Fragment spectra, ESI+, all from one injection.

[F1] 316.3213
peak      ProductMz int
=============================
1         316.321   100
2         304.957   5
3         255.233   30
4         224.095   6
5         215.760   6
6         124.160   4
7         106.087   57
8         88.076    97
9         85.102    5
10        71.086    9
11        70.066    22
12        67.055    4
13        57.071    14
Ion formula C19H42NO2+; adduct and structure open. Estimated probability 1.00. Eluted at 513 s.
Peaks:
- 57.071 = C4H9+
- 67.055 = C5H7+
- 71.086 = C5H11+
- 85.102 = C6H13+
- 316.321 = precursor

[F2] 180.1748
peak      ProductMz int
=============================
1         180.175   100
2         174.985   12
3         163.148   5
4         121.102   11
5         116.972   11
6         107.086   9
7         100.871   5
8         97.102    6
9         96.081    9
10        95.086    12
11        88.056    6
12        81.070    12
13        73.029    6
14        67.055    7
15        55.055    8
Ion formula C12H22N+; adduct and structure open. May be an in-source fragment. Estimated probability 1.00. Eluted at 506 s.
Peaks:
- 55.055 = C4H7+ (C8H15N lost)
- 67.055 = C5H7+ (C7H15N lost)
- 81.070 = C6H9+ (C6H13N lost)
- 95.086 = C7H11+ (C5H11N lost)
- 96.081 = C6H10N+ (C6H12 lost)
- 97.102 = C7H13+ (C5H9N lost)
- 107.086 = C8H11+ (C4H11N lost)
- 121.102 = C9H13+ (C3H9N lost)
- 180.175 = precursor

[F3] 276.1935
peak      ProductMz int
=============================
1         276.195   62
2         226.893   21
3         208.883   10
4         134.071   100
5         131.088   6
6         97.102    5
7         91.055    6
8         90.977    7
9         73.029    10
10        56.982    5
Ion formula C15H27NNaO2+; adduct and structure open. Another ion of the same compound would help confirm this. Estimated probability 0.94. Eluted at 522 s.
Peaks:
- 73.029 = C3H5O2+
- 91.055 = C7H7+ (C8H20NNaO2 lost)
- 97.102 = C7H13+ (C8H14NNaO2 lost)
- 276.195 = precursor

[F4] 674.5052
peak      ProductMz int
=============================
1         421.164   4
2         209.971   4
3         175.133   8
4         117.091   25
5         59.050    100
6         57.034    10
[M+NH4]+ of C33H68O12: PPG (11), CC(O)COC(C)COC(C)COC(C)COC(C)COC(C)COC(C)COC(C)COC(C)COC(C)COC(C)CO. Estimated probability 0.93. Eluted at 534 s.
Peaks:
- 57.034 = C3H5O+
- 59.050 = C3H7O+
- 117.091 = C6H13O2+
- 175.133 = C9H19O3+
Candidates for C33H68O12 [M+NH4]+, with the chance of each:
- 0.93 PPG (11), CC(O)COC(C)COC(C)COC(C)COC(C)COC(C)COC(C)COC(C)COC(C)COC(C)COC(C)CO
- 0.07 other

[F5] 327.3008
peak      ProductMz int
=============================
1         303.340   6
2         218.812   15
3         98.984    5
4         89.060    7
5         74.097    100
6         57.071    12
Ion formula C19H39N2O2+; adduct and structure open. Estimated probability 0.99. Eluted at 520 s.
Peaks:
- 57.071 = C4H9+
- 74.097 = C4H12N+
Candidates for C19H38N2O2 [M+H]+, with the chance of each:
- 0.16 N,N,N',N'-tetraethylundecanediamide, CCN(CC)C(=O)CCCCCCCCCC(=O)N(CC)CC
- 0.84 other

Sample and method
Instrument: Q Exactive HF
Study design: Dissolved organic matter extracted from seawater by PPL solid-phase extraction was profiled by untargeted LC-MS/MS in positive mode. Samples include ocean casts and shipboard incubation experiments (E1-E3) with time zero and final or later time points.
Method: LC-MS/MS positive mode, Q Exactive HF
Run type: blank
Dataset: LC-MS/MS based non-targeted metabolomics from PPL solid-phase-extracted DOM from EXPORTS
